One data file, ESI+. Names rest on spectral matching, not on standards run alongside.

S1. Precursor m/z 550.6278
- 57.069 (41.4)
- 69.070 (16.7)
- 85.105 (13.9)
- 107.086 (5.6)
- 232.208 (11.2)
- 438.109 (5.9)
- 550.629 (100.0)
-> Ion formula C38H80N+; adduct and structure open. Class: Organonitrogen compounds. Observed at 10.4 min.
Peak formulas, by exact mass: 57.069: C4H9+; 69.070: C5H9+; 550.629: C38H80N+ (precursor)

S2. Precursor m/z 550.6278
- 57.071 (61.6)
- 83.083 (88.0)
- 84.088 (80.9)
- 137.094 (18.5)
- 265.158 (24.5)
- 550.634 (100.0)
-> No confident match or formula. Observed at 10.5 min.

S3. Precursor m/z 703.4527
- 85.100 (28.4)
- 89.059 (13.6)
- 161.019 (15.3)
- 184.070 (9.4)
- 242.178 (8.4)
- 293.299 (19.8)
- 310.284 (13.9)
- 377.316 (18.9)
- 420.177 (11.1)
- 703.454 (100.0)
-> Unknown. Observed at 10.6 min.

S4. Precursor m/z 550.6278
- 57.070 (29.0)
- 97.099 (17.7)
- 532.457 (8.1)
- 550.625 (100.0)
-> Ion formula C38H80N+; adduct and structure open. Observed at 10.6 min.
Peak formulas, by exact mass: 57.070: C4H9+; 550.625: C38H80N+ (precursor)

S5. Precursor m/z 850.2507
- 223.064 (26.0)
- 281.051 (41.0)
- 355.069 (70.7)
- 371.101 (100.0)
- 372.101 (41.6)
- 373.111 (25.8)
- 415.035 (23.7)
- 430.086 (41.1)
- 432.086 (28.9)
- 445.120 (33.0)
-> Not annotated. Observed at 10.7 min.

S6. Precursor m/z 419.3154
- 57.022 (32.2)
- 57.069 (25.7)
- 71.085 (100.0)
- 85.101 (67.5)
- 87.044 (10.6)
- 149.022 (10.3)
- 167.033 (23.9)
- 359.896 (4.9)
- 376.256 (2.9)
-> Likely formula C26H42O4 ([M+H]+, ion C26H43O4+). Observed at 11.1 min.
Peak formulas, by exact mass: 71.085: C5H11+; 85.101: C6H13+; 87.044: C4H7O2+; 167.033: C8H7O4+
Chance of each structure for C26H42O4 [M+H]+: Diisononyl phthalate, CC(C)CCCCCCOC(=O)c1ccccc1C(=O)OCCCCCCC(C)C: 30%; Maxacalcitol, C=C1C(=CC=C2CCCC3(C)C2CCC3C(C)OCCC(C)(C)O)CC(O)CC1O: 23%; Bis(3,5,5-trimethylhexyl) phthalate, CC(CCOC(=O)c1ccccc1C(=O)OCCC(C)CC(C)(C)C)CC(C)(C)C: 9%; Dinonyl phthalate, CCCCCCCCCOC(=O)c1ccccc1C(=O)OCCCCCCCCC: 7%; CC(C)CCCCCCCOC(=O)c1ccccc1C(=O)OCCCCCC(C)C: 4%; not listed: 27%

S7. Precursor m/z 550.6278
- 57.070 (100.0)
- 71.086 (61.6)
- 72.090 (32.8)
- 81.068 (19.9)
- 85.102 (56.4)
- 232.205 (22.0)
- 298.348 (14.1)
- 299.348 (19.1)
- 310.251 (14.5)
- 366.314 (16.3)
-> Ion formula C38H80N+; adduct and structure open. Observed at 11.2 min.
Peak formulas, by exact mass: 57.070: C4H9+; 71.086: C5H11+; 85.102: C6H13+; 298.348: C20H44N+

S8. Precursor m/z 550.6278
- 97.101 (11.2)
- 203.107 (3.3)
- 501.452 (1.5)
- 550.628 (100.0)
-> Ion formula C38H80N+; adduct and structure open. Observed at 11.4 min.
Peak formulas, by exact mass: 97.101: C7H13+; 550.628: C38H80N+ (precursor)

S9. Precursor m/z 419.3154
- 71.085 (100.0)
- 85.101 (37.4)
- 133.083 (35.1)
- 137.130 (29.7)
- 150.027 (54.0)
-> Ion formula C26H43O4+; adduct and structure open. Observed at 11.4 min.
Peak formulas, by exact mass: 71.085: C5H11+; 85.101: C6H13+
Chance of each structure for C26H42O4 [M+H]+: Dinonyl phthalate, CCCCCCCCCOC(=O)c1ccccc1C(=O)OCCCCCCCCC: 9%; Diisononyl phthalate, CC(C)CCCCCCOC(=O)c1ccccc1C(=O)OCCCCCCC(C)C: 7%; bis(2,2,5-trimethylhexyl) benzene-1,2-dicarboxylate, CC(C)CCC(C)(C)COC(=O)c1ccccc1C(=O)OCC(C)(C)CCC(C)C: 4%; Bis(3,5,5-trimethylhexyl) phthalate, CC(CCOC(=O)c1ccccc1C(=O)OCCC(C)CC(C)(C)C)CC(C)(C)C: 4%; not listed: 76%

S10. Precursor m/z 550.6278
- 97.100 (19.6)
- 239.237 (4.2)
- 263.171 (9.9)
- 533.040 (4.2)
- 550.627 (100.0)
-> Ion formula C38H80N+; adduct and structure open. Observed at 11.5 min.
Peak formulas, by exact mass: 97.100: C7H13+; 550.627: C38H80N+ (precursor)

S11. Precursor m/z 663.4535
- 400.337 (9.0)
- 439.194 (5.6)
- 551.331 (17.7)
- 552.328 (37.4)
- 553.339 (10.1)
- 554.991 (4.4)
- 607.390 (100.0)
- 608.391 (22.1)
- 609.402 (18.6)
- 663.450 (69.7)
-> Ion formula C42H64O4P+; adduct and structure open. Observed at 11.9 min.
Peak formulas, by exact mass: 551.331: C34H48O4P+; 607.390: C38H56O4P+ loss of C4H8; 663.450: C42H64O4P+ (precursor)
Chance of each structure for C42H63O4P [M+H]+: Tris(2,4-di-tert-butylphenyl)phosphate, CC(C)(C)c1ccc(OP(=O)(Oc2ccc(C(C)(C)C)cc2C(C)(C)C)Oc2ccc(C(C)(C)C)cc2C(C)(C)C)c(C(C)(C)C)c1: 17%; not listed: 83%

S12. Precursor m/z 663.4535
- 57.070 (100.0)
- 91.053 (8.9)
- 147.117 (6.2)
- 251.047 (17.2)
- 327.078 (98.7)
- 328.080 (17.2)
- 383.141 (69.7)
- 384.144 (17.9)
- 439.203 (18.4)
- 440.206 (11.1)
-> Likely formula C42H63O4P ([M+H]+, ion C42H64O4P+). Observed at 11.9 min.
Peak formulas, by exact mass: 57.070: C4H9+; 147.117: C11H15+; 251.047: C12H12O4P+; 327.078: C18H16O4P+; 383.141: C22H24O4P+; 439.203: C26H32O4P+
Chance of each structure for C42H63O4P [M+H]+: Tris(2,4-di-tert-butylphenyl)phosphate, CC(C)(C)c1ccc(OP(=O)(Oc2ccc(C(C)(C)C)cc2C(C)(C)C)Oc2ccc(C(C)(C)C)cc2C(C)(C)C)c(C(C)(C)C)c1: 47%; tris[2-(2,4,4-trimethylpentan-2-yl)phenyl] phosphate, CC(C)(C)CC(C)(C)c1ccccc1OP(=O)(Oc1ccccc1C(C)(C)CC(C)(C)C)Oc1ccccc1C(C)(C)CC(C)(C)C: 5%; not listed: 48%

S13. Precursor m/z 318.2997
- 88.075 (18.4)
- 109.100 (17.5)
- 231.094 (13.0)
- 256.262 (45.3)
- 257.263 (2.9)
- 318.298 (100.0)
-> Ion formula C18H40NO3+; adduct and structure open. Observed at 11.9 min.
Peak formulas, by exact mass: 88.075: C4H10NO+; 256.262: C16H34NO+ loss of C2H6O2; 318.298: C18H40NO3+ (precursor)

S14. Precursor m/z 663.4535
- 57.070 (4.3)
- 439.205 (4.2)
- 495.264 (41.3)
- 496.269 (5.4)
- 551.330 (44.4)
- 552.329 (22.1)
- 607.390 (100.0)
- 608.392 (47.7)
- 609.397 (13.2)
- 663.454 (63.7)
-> Tris(2,4-di-tert-butylphenyl)phosphate, C42H63O4P, [M+H]+, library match (level 2). SMILES CC(C)(C)c1ccc(OP(=O)(Oc2ccc(C(C)(C)C)cc2C(C)(C)C)Oc2ccc(C(C)(C)C)cc2C(C)(C)C)c(C(C)(C)C)c1. Observed at 11.9 min.
Peak formulas, by exact mass: 439.205: C26H32O4P+; 495.264: C30H40O4P+; 551.330: C34H48O4P+; 607.390: C38H56O4P+ loss of C4H8; 663.454: C42H64O4P+ (precursor)

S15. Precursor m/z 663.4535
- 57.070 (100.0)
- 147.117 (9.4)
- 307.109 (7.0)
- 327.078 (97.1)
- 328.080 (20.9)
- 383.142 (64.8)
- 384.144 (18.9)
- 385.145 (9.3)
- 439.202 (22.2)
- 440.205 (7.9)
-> Likely formula C42H63O4P ([M+H]+, ion C42H64O4P+). Class: Organic phosphoric acids and derivatives. Observed at 11.9 min.
Peak formulas, by exact mass: 57.070: C4H9+; 147.117: C11H15+; 307.109: C16H20O4P+; 327.078: C18H16O4P+; 383.142: C22H24O4P+; 439.202: C26H32O4P+
Chance of each structure for C42H63O4P [M+H]+: Tris(2,4-di-tert-butylphenyl)phosphate, CC(C)(C)c1ccc(OP(=O)(Oc2ccc(C(C)(C)C)cc2C(C)(C)C)Oc2ccc(C(C)(C)C)cc2C(C)(C)C)c(C(C)(C)C)c1: 47%; tris[2-(2,4,4-trimethylpentan-2-yl)phenyl] phosphate, CC(C)(C)CC(C)(C)c1ccccc1OP(=O)(Oc1ccccc1C(C)(C)CC(C)(C)C)Oc1ccccc1C(C)(C)CC(C)(C)C: 5%; not listed: 48%

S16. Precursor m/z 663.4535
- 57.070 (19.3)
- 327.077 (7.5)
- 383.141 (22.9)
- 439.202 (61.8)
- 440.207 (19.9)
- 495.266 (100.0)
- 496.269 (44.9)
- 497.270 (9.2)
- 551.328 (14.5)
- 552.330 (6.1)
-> Not annotated. Observed at 11.9 min.

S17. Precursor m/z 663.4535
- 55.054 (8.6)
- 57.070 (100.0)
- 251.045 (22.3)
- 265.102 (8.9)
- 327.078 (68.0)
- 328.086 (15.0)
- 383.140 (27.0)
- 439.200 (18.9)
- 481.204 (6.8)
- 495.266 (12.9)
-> Likely formula C42H63O4P ([M+H]+, ion C42H64O4P+). Observed at 12.0 min.
Peak formulas, by exact mass: 55.054: C4H7+; 57.070: C4H9+; 265.102: C21H13+; 327.078: C18H16O4P+; 328.086: C18H17O4P+•; 383.140: C22H24O4P+; 495.266: C30H40O4P+
Chance of each structure for C42H63O4P [M+H]+: Tris(2,4-di-tert-butylphenyl)phosphate, CC(C)(C)c1ccc(OP(=O)(Oc2ccc(C(C)(C)C)cc2C(C)(C)C)Oc2ccc(C(C)(C)C)cc2C(C)(C)C)c(C(C)(C)C)c1: 46%; tris[2-(2,4,4-trimethylpentan-2-yl)phenyl] phosphate, CC(C)(C)CC(C)(C)c1ccccc1OP(=O)(Oc1ccccc1C(C)(C)CC(C)(C)C)Oc1ccccc1C(C)(C)CC(C)(C)C: 5%; not listed: 49%

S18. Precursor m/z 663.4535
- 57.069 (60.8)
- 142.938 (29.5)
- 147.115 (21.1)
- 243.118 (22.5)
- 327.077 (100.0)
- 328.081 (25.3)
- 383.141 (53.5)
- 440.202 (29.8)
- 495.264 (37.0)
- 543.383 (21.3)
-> Likely formula C42H63O4P ([M+H]+, ion C42H64O4P+). Observed at 12.0 min.
Peak formulas, by exact mass: 57.069: C4H9+; 243.118: C19H15+; 327.077: C18H16O4P+; 383.141: C22H24O4P+; 495.264: C30H40O4P+
Chance of each structure for C42H63O4P [M+H]+: Tris(2,4-di-tert-butylphenyl)phosphate, CC(C)(C)c1ccc(OP(=O)(Oc2ccc(C(C)(C)C)cc2C(C)(C)C)Oc2ccc(C(C)(C)C)cc2C(C)(C)C)c(C(C)(C)C)c1: 27%; tris[2-(2,4,4-trimethylpentan-2-yl)phenyl] phosphate, CC(C)(C)CC(C)(C)c1ccccc1OP(=O)(Oc1ccccc1C(C)(C)CC(C)(C)C)Oc1ccccc1C(C)(C)CC(C)(C)C: 5%; tris[4-(2,4,4-trimethylpentan-2-yl)phenyl] phosphate, CC(C)(C)CC(C)(C)c1ccc(OP(=O)(Oc2ccc(C(C)(C)CC(C)(C)C)cc2)Oc2ccc(C(C)(C)CC(C)(C)C)cc2)cc1: 3%; not listed: 65%

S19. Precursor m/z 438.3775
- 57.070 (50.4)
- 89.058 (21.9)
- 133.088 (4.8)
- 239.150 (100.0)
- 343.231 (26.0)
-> No confident match or formula. Observed at 12.0 min.

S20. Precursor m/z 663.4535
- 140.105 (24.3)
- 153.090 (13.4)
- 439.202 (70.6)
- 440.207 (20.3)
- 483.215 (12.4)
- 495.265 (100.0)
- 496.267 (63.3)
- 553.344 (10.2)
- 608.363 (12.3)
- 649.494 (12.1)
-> Likely formula C42H63O4P ([M+H]+, ion C42H64O4P+). Observed at 12.1 min.
Peak formulas, by exact mass: 439.202: C26H32O4P+; 495.265: C30H40O4P+; 553.344: C34H50O4P+
Chance of each structure for C42H63O4P [M+H]+: Tris(2,4-di-tert-butylphenyl)phosphate, CC(C)(C)c1ccc(OP(=O)(Oc2ccc(C(C)(C)C)cc2C(C)(C)C)Oc2ccc(C(C)(C)C)cc2C(C)(C)C)c(C(C)(C)C)c1: 43%; tris(2,6-ditert-butylphenyl) phosphate, CC(C)(C)c1cccc(C(C)(C)C)c1OP(=O)(Oc1c(C(C)(C)C)cccc1C(C)(C)C)Oc1c(C(C)(C)C)cccc1C(C)(C)C: 6%; tris(2,5-ditert-butylphenyl) phosphate, CC(C)(C)c1ccc(C(C)(C)C)c(OP(=O)(Oc2cc(C(C)(C)C)ccc2C(C)(C)C)Oc2cc(C(C)(C)C)ccc2C(C)(C)C)c1: 5%; not listed: 46%

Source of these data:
Source: Tunicata
MS platform: 6545 Q-TOF LC/MS
Preparation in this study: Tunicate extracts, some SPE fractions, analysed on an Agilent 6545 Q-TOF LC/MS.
Method: Agilent 6545 Q-TOF LC/MS
Material: tunicate
Project: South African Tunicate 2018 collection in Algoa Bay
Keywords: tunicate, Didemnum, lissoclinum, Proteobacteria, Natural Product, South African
